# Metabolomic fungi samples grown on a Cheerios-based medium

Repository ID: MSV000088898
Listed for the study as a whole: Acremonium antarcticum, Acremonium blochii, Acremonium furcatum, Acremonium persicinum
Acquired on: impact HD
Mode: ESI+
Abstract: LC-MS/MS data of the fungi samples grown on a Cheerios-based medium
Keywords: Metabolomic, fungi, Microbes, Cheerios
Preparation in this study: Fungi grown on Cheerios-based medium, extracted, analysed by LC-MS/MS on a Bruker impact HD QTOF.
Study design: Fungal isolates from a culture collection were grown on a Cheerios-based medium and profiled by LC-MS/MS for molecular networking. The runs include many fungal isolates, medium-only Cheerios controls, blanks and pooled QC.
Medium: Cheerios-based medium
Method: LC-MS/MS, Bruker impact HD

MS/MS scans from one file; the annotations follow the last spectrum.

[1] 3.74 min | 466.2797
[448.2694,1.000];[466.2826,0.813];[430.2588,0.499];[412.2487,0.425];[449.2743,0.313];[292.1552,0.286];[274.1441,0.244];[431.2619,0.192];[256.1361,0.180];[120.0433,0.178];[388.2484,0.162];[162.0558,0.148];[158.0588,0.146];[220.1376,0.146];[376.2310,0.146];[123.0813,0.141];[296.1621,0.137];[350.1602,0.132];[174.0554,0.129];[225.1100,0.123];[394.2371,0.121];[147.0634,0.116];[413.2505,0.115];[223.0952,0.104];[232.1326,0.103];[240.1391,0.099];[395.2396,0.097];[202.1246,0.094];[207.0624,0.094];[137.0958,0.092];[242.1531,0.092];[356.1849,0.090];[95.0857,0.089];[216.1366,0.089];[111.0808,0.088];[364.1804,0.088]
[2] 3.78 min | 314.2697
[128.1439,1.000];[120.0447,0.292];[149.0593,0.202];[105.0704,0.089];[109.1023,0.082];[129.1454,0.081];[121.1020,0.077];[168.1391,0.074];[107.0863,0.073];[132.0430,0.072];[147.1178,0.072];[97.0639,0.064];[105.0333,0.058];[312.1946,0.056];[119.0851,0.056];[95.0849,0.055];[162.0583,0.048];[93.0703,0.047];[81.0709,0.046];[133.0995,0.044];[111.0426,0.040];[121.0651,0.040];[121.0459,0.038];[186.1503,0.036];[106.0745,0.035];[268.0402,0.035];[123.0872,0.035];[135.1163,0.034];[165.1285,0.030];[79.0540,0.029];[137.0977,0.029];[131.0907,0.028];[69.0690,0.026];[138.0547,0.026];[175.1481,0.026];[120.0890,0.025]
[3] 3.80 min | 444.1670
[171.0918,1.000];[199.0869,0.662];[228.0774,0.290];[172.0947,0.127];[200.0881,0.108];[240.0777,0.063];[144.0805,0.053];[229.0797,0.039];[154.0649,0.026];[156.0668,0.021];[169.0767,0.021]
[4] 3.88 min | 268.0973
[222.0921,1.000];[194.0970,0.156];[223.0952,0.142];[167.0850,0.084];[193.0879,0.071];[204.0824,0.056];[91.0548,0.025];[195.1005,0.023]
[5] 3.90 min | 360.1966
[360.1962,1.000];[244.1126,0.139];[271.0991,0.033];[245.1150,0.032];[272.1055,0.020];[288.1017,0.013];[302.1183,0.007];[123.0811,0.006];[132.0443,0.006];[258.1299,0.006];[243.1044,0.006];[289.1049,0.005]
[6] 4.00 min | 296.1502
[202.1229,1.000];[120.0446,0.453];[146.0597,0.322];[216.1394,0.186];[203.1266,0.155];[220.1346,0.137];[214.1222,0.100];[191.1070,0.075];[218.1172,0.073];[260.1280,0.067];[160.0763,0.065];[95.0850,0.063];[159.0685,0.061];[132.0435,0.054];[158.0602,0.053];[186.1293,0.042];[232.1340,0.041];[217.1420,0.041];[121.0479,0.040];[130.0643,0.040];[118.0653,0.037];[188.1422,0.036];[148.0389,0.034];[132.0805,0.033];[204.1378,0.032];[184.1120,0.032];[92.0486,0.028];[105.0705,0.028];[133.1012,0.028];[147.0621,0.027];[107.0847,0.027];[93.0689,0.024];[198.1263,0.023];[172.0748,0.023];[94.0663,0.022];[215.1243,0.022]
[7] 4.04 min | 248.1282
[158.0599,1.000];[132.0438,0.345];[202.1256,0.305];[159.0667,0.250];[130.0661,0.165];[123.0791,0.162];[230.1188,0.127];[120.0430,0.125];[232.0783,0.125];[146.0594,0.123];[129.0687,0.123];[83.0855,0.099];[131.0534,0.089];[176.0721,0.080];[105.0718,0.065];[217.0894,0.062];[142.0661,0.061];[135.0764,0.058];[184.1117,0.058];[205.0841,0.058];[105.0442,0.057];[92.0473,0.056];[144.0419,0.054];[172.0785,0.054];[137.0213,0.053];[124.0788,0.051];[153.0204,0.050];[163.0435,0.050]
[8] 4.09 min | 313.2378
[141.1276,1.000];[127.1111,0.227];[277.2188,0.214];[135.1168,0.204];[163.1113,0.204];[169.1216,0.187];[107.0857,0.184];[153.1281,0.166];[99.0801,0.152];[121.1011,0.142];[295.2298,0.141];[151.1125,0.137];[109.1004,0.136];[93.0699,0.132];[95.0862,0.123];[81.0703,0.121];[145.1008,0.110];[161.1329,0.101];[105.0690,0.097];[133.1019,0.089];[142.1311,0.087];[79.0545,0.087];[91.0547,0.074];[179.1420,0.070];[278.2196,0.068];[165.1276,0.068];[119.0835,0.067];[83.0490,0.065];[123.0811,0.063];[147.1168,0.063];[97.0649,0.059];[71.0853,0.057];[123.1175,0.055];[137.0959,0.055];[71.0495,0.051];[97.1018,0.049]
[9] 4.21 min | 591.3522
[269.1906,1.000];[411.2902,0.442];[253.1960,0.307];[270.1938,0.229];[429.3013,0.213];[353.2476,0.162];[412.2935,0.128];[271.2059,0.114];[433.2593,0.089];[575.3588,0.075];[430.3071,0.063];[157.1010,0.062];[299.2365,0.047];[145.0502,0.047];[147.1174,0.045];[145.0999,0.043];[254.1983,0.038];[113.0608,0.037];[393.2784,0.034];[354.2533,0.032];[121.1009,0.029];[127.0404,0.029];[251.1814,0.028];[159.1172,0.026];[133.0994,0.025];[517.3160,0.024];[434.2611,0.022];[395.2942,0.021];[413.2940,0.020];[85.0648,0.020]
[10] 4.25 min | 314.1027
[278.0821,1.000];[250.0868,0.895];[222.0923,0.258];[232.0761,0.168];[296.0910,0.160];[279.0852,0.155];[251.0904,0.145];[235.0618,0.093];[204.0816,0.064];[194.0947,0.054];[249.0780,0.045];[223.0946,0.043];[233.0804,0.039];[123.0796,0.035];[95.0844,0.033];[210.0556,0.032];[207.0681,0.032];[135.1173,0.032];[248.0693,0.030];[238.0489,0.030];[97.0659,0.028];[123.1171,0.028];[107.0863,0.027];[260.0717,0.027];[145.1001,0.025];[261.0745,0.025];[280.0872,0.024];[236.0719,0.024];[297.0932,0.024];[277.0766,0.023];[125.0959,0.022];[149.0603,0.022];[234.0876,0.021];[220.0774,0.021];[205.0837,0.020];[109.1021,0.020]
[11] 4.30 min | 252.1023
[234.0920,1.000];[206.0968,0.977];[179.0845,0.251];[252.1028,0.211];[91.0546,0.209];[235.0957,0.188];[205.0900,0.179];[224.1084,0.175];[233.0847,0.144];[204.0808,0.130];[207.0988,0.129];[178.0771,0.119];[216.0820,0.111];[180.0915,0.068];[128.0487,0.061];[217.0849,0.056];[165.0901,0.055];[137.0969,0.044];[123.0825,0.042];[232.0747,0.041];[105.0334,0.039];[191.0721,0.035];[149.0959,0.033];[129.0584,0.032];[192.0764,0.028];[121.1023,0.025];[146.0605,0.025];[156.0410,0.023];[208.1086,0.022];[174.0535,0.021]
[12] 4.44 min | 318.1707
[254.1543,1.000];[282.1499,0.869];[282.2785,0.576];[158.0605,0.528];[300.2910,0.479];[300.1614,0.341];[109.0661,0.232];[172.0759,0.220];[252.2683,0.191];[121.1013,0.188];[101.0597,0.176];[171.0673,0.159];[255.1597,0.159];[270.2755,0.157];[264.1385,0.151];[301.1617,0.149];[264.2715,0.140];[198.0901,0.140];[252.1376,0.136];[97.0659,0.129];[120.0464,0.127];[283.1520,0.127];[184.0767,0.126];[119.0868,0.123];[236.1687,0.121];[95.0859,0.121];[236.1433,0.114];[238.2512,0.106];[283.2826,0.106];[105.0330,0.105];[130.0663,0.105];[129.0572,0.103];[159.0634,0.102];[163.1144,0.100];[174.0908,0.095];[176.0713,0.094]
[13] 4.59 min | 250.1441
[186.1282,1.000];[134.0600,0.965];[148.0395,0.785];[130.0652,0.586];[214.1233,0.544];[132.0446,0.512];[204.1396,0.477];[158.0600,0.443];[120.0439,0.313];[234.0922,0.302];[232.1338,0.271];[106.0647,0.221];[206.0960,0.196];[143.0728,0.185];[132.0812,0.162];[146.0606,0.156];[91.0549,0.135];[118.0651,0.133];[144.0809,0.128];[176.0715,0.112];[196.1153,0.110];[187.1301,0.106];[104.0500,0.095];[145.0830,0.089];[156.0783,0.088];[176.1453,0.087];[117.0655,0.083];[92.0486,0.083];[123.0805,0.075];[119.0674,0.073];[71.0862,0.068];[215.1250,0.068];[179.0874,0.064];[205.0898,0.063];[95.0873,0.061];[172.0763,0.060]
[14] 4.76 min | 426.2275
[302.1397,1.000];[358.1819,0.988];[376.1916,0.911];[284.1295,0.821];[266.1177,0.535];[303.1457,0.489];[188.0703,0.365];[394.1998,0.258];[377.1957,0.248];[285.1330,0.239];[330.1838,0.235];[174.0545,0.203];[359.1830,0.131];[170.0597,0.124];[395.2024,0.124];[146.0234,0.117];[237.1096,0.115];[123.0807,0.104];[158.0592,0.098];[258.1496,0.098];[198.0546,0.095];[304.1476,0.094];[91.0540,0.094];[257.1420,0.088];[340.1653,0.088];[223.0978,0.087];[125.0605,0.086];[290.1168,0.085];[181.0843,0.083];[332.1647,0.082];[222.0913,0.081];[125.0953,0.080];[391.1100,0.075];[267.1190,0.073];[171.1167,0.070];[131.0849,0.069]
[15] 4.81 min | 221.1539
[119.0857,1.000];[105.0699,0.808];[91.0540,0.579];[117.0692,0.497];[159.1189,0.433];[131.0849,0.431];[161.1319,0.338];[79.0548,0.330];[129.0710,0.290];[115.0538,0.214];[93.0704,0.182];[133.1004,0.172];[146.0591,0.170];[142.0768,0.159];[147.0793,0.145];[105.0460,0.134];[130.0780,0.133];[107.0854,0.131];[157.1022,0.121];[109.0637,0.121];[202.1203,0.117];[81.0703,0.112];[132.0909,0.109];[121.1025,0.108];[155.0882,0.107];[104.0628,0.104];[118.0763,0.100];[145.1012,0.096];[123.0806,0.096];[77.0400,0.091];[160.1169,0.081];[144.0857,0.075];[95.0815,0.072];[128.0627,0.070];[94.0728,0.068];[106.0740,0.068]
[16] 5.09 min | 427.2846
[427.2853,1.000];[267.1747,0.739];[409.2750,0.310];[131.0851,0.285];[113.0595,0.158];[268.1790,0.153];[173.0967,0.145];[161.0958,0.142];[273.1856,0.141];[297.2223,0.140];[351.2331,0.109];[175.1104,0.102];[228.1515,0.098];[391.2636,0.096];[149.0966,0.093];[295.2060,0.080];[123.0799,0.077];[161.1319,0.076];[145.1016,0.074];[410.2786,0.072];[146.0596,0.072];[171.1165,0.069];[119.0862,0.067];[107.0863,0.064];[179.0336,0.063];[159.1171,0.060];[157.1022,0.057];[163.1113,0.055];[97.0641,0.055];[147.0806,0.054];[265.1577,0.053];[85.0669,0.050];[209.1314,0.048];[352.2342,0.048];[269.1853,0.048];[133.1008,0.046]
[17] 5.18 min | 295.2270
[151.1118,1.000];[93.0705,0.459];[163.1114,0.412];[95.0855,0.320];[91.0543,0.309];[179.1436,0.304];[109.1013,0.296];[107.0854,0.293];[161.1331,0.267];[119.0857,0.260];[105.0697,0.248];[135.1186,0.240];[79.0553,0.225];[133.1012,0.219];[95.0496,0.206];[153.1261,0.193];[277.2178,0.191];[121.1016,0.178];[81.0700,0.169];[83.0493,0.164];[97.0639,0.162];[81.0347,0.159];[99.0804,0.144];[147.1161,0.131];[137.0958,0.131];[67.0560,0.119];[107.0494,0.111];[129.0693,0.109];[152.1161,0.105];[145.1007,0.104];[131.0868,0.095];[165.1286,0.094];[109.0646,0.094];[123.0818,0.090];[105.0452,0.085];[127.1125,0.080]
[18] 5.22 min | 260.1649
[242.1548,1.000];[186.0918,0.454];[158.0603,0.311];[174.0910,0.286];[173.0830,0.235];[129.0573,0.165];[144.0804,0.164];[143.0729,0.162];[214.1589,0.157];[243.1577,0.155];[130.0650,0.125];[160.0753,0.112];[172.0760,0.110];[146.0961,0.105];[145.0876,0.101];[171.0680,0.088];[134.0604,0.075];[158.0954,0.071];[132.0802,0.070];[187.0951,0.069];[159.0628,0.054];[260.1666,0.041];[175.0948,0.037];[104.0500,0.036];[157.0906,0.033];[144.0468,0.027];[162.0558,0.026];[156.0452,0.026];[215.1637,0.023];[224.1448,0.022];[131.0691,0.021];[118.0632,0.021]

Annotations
1 (466.2797): Composition C25H40NO7+; not identified further.
Peak assignments: 95.0857 C7H11+ | 111.0808 C7H11O+ | 137.0958 C9H13O+ | 162.0558 C9H8NO2+ | 174.0554 C10H8NO2+ | 232.1326 C14H18NO2+ | 240.1391 C16H18NO+ | 242.1531 C16H20NO+ | 274.1441 C16H20NO3+ | 292.1552 C16H22NO4+ | 296.1621 C16H24O5+• | 350.1602 C18H24NO6+ | 388.2484 C23H34NO4+ loss of C2H6O3 | 394.2371 C25H32NO3+ loss of H8O4 | 412.2487 C25H34NO4+ loss of 3 H2O | 430.2588 C25H36NO5+ loss of 2 H2O | 448.2694 C25H38NO6+ loss of H2O | 466.2826 precursor
2 (314.2697): Composition C18H36NO3+; not identified further.
Peak assignments: 81.0709 C6H9+ | 93.0703 C7H9+ | 95.0849 C7H11+ | 97.0639 C6H9O+ | 105.0333 C7H5O+ | 105.0704 C8H9+ | 107.0863 C8H11+ | 119.0851 C9H11+ | 121.0651 C8H9O+ | 121.1020 C9H13+ | 128.1439 C8H18N+ | 147.1178 C11H15+ | 168.1391 C10H18NO+
3 (444.1670): Likely formula C24H21N5O4 ([M+H]+, ion C24H22N5O4+). Likely class: Diazanaphthalenes.
Chance of each structure for C24H21N5O4 [M+H]+: BRD-K35234321-001-01-9, CC1C(=O)N2c3ccccc3C3(O)CC4C(=O)NC(C)(c5nc6ccccc6c(=O)n54)N1C23, p=30% | CC1NC2N(C1=O)c1ccccc1C21CC2c3nc4ccccc4c(=O)n3C(O1)C(=O)N2C, p=4% | Fumiquinazoline, CC1NC2N(C1=O)c1ccccc1C21CC2C(=O)NC(C)(O1)c1nc3ccccc3c(=O)n12, p=3% | other, p=63%
Peak assignments: 144.0805 C10H10N+ | 171.0918 C11H11N2+ | 199.0869 C12H11N2O+ | 228.0774 C12H10N3O2+ | 240.0777 C13H10N3O2+
4 (268.0973): Likely formula C16H13NO3 ([M+H]+, ion C16H14NO3+). Estimated probability 0.96.
Peak assignments: 167.0850 C13H11+ | 194.0970 C14H12N+ loss of C2H2O3 | 222.0921 C15H12NO+ loss of CH2O2
5 (360.1966): Ion formula probably C24H26NO2+.
Peak assignments: 132.0443 C8H6NO+ | 244.1126 C18H14N+ | 271.0991 C19H13NO+• | 288.1017 C19H14NO2+ loss of C5H12 | 302.1183 C20H16NO2+ loss of C4H10 | 360.1962 precursor
6 (296.1502): Ion formula probably C15H22NO5+.
Peak assignments: 95.0850 C7H11+ | 120.0446 C7H6NO+ | 146.0597 C9H8NO+ | 158.0602 C10H8NO+ | 160.0763 C10H10NO+ | 191.1070 C12H15O2+ | 202.1229 C13H16NO+ loss of C2H6O4 | 214.1222 C14H16NO+ loss of CH6O4 | 216.1394 C14H18NO+ loss of CH4O4 | 218.1172 C13H16NO2+ loss of C2H6O3 | 232.1340 C14H18NO2+ loss of CH2O2 + H2O | 260.1280 C15H18NO3+ loss of 2 H2O
7 (248.1282): Likely formula C14H17NO3 ([M+H]+, ion C14H18NO3+). Estimated probability 0.94.
Peak assignments: 83.0855 C6H11+ | 130.0661 C9H8N+ | 132.0438 C8H6NO+ | 142.0661 C10H8N+ | 146.0594 C9H8NO+ | 158.0599 C10H8NO+ loss of C4H10O2 | 184.1117 C13H14N+ loss of CH2O2 + H2O | 230.1188 C14H16NO2+ loss of H2O
8 (313.2378): Composition C18H33O4+; not identified further. Estimated probability 1.00.
Peak assignments: 71.0495 C4H7O+ | 71.0853 C5H11+ | 79.0545 C6H7+ | 81.0703 C6H9+ | 83.0490 C5H7O+ | 91.0547 C7H7+ | 93.0699 C7H9+ | 95.0862 C7H11+ | 97.0649 C6H9O+ | 97.1018 C7H13+ | 99.0801 C6H11O+ | 107.0857 C8H11+ | 109.1004 C8H13+ | 121.1011 C9H13+ | 123.1175 C9H15+ | 127.1111 C8H15O+ | 133.1019 C10H13+ | 135.1168 C10H15+ | 137.0959 C9H13O+ | 141.1276 C9H17O+ | 145.1008 C11H13+ | 147.1168 C11H15+ | 151.1125 C10H15O+ | 153.1281 C10H17O+ | 161.1329 C12H17+ | 163.1113 C11H15O+ | 165.1276 C11H17O+ | 169.1216 C10H17O2+
9 (591.3522): Likely formula C33H50O9 ([M+H]+, ion C33H51O9+).
Peak assignments: 145.0502 C6H9O4+ | 147.1174 C11H15+ | 157.1010 C12H13+ | 253.1960 C19H25+ | 269.1906 C19H25O+ | 271.2059 C19H27O+ | 299.2365 C21H31O+ | 353.2476 C24H33O2+ | 411.2902 C27H39O3+ | 429.3013 C27H41O4+ | 433.2593 C25H37O6+
10 (314.1027): Likely formula C17H15NO5 ([M+H]+, ion C17H16NO5+).
Peak assignments: 204.0816 C15H10N+ | 222.0923 C15H12NO+ loss of C2H4O4 | 232.0761 C16H10NO+ loss of CH6O4 | 250.0868 C16H12NO2+ loss of CH2O2 + H2O | 278.0821 C17H12NO3+ loss of 2 H2O | 296.0910 C17H14NO4+ loss of H2O
11 (252.1023): Likely formula C16H13NO2 ([M+H]+, ion C16H14NO2+). Estimated probability 0.93.
Peak assignments: 91.0546 C7H7+ | 128.0487 C9H6N+ | 178.0771 C14H10+• | 204.0808 C15H10N+ loss of CH4O2 | 206.0968 C15H12N+ loss of CH2O2 | 233.0847 C16H11NO+• | 234.0920 C16H12NO+ loss of H2O | 252.1028 precursor
12 (318.1707): Composition C18H24NO4+; not identified further. Estimated probability 0.96.
Peak assignments: 95.0859 C7H11+ | 101.0597 C5H9O2+ | 105.0330 C7H5O+ | 121.1013 C9H13+ | 129.0572 C9H7N+• | 158.0605 C10H8NO+ | 171.0673 C11H9NO+• | 172.0759 C11H10NO+ | 174.0908 C11H12NO+ | 176.0713 C10H10NO2+ | 184.0767 C12H10NO+ | 236.1433 C17H18N+ loss of CH6O4 | 252.1376 C17H18NO+ loss of CH6O3 | 254.1543 C17H20NO+ loss of CH2O2 + H2O | 264.1385 C18H18NO+ loss of 3 H2O | 282.1499 C18H20NO2+ loss of 2 H2O
13 (250.1441): Composition C14H20NO3+; not identified further.
Peak assignments: 71.0862 C5H11+ | 91.0549 C7H7+ | 92.0486 C6H6N+ | 104.0500 C7H6N+ | 106.0647 C7H8N+ | 118.0651 C8H8N+ | 120.0439 C7H6NO+ | 130.0652 C9H8N+ | 132.0446 C8H6NO+ | 132.0812 C9H10N+ | 134.0600 C8H8NO+ | 143.0728 C10H9N+• | 144.0809 C10H10N+ | 146.0606 C9H8NO+ | 148.0395 C8H6NO2+ | 172.0763 C11H10NO+ loss of C3H10O2 | 176.0715 C10H10NO2+ loss of C4H10O | 186.1282 C13H16N+ loss of CH2O2 + H2O | 214.1233 C14H16NO+ loss of 2 H2O | 232.1338 C14H18NO2+ loss of H2O
14 (426.2275): Composition C25H32NO5+; not identified further.
Peak assignments: 91.0540 C7H7+ | 125.0605 C7H9O2+ | 125.0953 C8H13O+ | 131.0849 C10H11+ | 158.0592 C10H8NO+ | 170.0597 C11H8NO+ | 171.1167 C13H15+ | 174.0545 C10H8NO2+ | 188.0703 C11H10NO2+ | 198.0546 C12H8NO2+ | 222.0913 C15H12NO+ | 258.1496 C16H20NO2+ | 266.1177 C17H16NO2+ | 284.1295 C17H18NO3+ | 302.1397 C17H20NO4+ | 330.1838 C20H26O4+• | 332.1647 C22H22NO2+ loss of C3H10O3 | 358.1819 C24H24NO2+ loss of CH8O3 | 376.1916 C24H26NO3+ loss of CH6O2 | 394.1998 C24H28NO4+ loss of CH4O
15 (221.1539): Composition C14H21O2+; not identified further.
Peak assignments: 79.0548 C6H7+ | 81.0703 C6H9+ | 91.0540 C7H7+ | 93.0704 C7H9+ | 104.0628 C8H8+• | 105.0699 C8H9+ | 107.0854 C8H11+ | 115.0538 C9H7+ | 117.0692 C9H9+ | 119.0857 C9H11+ | 130.0780 C10H10+• | 131.0849 C10H11+ loss of C4H10O2 | 133.1004 C10H13+ loss of C4H8O2 | 145.1012 C11H13+ loss of C3H8O2 | 157.1022 C12H13+ loss of C2H8O2 | 161.1319 C12H17+ loss of C2H4O2
16 (427.2846): Composition C27H39O4+; not identified further. Likely class: Steroids and steroid derivatives.
Peak assignments: 97.0641 C6H9O+ | 107.0863 C8H11+ | 113.0595 C6H9O2+ | 119.0862 C9H11+ | 131.0851 C10H11+ | 133.1008 C10H13+ | 145.1016 C11H13+ | 147.0806 C10H11O+ | 149.0966 C10H13O+ | 157.1022 C12H13+ | 159.1171 C12H15+ | 161.0958 C11H13O+ | 161.1319 C12H17+ | 163.1113 C11H15O+ | 171.1165 C13H15+ | 173.0967 C12H13O+ | 179.0336 C9H7O4+ | 228.1515 C16H20O+• | 265.1577 C19H21O+ | 267.1747 C19H23O+ | 273.1856 C18H25O2+ | 295.2060 C21H27O+ | 297.2223 C21H29O+ | 351.2331 C24H31O2+ loss of C3H8O2 | 391.2636 C27H35O2+ loss of 2 H2O | 409.2750 C27H37O3+ loss of H2O | 427.2853 precursor
17 (295.2270): Likely formula C18H30O3 ([M+H]+, ion C18H31O3+). Likely class: Fatty Acyls.
Peak assignments: 81.0700 C6H9+ | 83.0493 C5H7O+ | 91.0543 C7H7+ | 93.0705 C7H9+ | 95.0496 C6H7O+ | 95.0855 C7H11+ | 99.0804 C6H11O+ | 105.0697 C8H9+ | 107.0494 C7H7O+ | 107.0854 C8H11+ | 109.0646 C7H9O+ | 109.1013 C8H13+ | 119.0857 C9H11+ | 121.1016 C9H13+ | 127.1125 C8H15O+ | 129.0693 C10H9+ | 133.1012 C10H13+ | 137.0958 C9H13O+ | 145.1007 C11H13+ | 147.1161 C11H15+ | 151.1118 C10H15O+ | 161.1331 C12H17+ | 163.1114 C11H15O+ | 179.1436 C12H19O+
18 (260.1649): Likely formula C16H21NO2 ([M+H]+, ion C16H22NO2+).
Peak assignments: 129.0573 C9H7N+• | 130.0650 C9H8N+ | 132.0802 C9H10N+ | 134.0604 C8H8NO+ | 143.0729 C10H9N+• | 144.0804 C10H10N+ | 146.0961 C10H12N+ | 158.0603 C10H8NO+ | 160.0753 C10H10NO+ | 172.0760 C11H10NO+ loss of C5H12O | 173.0830 C11H11NO+• | 174.0910 C11H12NO+ loss of C5H10O | 186.0918 C12H12NO+ loss of C4H10O | 214.1589 C15H20N+ loss of CH2O2 | 242.1548 C16H20NO+ loss of H2O | 260.1666 precursor
